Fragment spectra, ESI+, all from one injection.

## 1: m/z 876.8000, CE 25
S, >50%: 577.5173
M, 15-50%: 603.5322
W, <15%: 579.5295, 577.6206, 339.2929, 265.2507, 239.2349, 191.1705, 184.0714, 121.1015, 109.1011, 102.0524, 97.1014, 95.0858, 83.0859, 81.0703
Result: [M+NH4]+ of TG 52:2, C55H102O6 (rule-based lipid annotation). Eluted at 21.6 min.
Assigned peaks: 83.0859 = C6H11+; 95.0858 = C7H11+; 97.1014 = C7H13+; 109.1011 = C8H13+

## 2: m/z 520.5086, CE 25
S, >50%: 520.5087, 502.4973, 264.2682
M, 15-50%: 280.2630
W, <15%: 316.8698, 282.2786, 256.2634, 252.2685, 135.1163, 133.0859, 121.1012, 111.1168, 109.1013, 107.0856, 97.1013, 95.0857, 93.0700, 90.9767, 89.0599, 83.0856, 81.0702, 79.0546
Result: Level 3: Cer 18:1;O2/16:0 | C34H67NO3 | [M+H-H2O]+. Double-bond positions are not determined. Eluted at 21.6 min.
Assigned peaks: 81.0702 = C6H9+; 83.0856 = C6H11+; 95.0857 = C7H11+; 97.1013 = C7H13+; 121.1012 = C9H13+; 135.1163 = C10H15+; 252.2685 = C17H34N+; 264.2682 = C18H34N+; 280.2630 = C18H34NO+; 282.2786 = C18H36NO+; 502.4973 = C34H64NO+ (loss of H2O); 520.5087 = C34H66NO2+ (precursor)

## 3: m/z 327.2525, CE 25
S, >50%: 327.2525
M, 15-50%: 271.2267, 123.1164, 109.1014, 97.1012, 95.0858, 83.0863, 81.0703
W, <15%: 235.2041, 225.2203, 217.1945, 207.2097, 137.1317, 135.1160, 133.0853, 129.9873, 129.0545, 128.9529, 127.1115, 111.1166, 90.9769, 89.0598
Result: The ion is C19H35O4+. Eluted at 21.6 min.
Assigned peaks: 81.0703 = C6H9+; 83.0863 = C6H11+; 95.0858 = C7H11+; 97.1012 = C7H13+; 109.1014 = C8H13+; 111.1166 = C8H15+; 123.1164 = C9H15+; 127.1115 = C8H15O+; 129.0545 = C6H9O3+; 135.1160 = C10H15+; 137.1317 = C10H17+; 217.1945 = C16H25+; 271.2267 = C16H31O3+ (loss of C3H4O); 327.2525 = C19H35O4+ (precursor)

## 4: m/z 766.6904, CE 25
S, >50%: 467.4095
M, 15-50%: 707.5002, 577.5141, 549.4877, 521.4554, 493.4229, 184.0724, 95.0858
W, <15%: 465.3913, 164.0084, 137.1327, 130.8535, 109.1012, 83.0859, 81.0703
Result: Lipid: TG 44:1 (C47H88O6, [M+NH4]+). Eluted at 21.6 min.
Assigned peaks: 81.0703 = C6H9+; 83.0859 = C6H11+; 95.0858 = C7H11+; 109.1012 = C8H13+; 137.1327 = C10H17+; 467.4095 = C29H55O4+; 521.4554 = C33H61O4+; 549.4877 = C35H65O4+

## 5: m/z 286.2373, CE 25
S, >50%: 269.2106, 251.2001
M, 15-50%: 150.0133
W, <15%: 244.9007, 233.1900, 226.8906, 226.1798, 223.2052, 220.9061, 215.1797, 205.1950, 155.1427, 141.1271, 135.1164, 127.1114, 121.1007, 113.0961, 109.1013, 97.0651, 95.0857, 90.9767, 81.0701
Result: Ion C16H32NO3+, likely [M+NH4]+ of C16H28O3; structure open. Eluted at 21.6 min.
Assigned peaks: 81.0701 = C6H9+; 95.0857 = C7H11+; 109.1013 = C8H13+; 113.0961 = C7H13O+; 121.1007 = C9H13+; 141.1271 = C9H17O+; 155.1427 = C10H19O+; 205.1950 = C15H25+ (loss of CH7NO3); 215.1797 = C16H23+ (loss of H9NO3); 223.2052 = C15H27O+ (loss of CH5NO2); 226.1798 = C13H24NO2+ (loss of C3H8O); 233.1900 = C16H25O+ (loss of 2 H2O + NH3); 251.2001 = C16H27O2+ (loss of H2O + NH3); 269.2106 = C16H29O3+ (loss of NH3)

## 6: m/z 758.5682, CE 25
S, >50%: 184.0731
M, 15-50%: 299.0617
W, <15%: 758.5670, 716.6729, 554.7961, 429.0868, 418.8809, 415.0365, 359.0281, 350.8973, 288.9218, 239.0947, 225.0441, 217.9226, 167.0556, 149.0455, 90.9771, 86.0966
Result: Level 3: PC 34:2 | C42H80NO8P | [M+H]+. Eluted at 21.6 min.
Assigned peaks: 184.0731 = C5H15NO4P+; 758.5670 = C42H81NO8P+ (precursor)

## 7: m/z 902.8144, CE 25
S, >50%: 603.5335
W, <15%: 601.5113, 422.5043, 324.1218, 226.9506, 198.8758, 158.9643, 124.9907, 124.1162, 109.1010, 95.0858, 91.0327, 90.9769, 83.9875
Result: Lipid: TG 54:3 (C57H104O6, [M+NH4]+). Eluted at 21.6 min.
Assigned peaks: 95.0858 = C7H11+; 109.1010 = C8H13+; 603.5335 = C39H71O4+

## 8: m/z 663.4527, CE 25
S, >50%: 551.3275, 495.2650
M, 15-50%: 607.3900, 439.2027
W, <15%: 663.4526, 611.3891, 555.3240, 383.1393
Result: Putatively Tris(2,4-di-tert-butylphenyl)phosphate (C42H63O4P, [M+H]+): CC(C)(C)c1ccc(OP(=O)(Oc2ccc(C(C)(C)C)cc2C(C)(C)C)Oc2ccc(C(C)(C)C)cc2C(C)(C)C)c(C(C)(C)C)c1. Compound class: Organic acids and derivatives > Organic phosphoric acids and derivatives. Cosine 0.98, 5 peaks. Eluted at 21.6 min.
Assigned peaks: 439.2027 = C26H32O4P+; 495.2650 = C30H40O4P+; 551.3275 = C34H48O4P+; 607.3900 = C38H56O4P+ (loss of C4H8); 663.4526 = C42H64O4P+ (precursor)

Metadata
Organism: Homo sapiens
Acquired on: ABI Sciex 6600 TripleTOF
Material: Cultured cells
Genotype: wild type
Strain: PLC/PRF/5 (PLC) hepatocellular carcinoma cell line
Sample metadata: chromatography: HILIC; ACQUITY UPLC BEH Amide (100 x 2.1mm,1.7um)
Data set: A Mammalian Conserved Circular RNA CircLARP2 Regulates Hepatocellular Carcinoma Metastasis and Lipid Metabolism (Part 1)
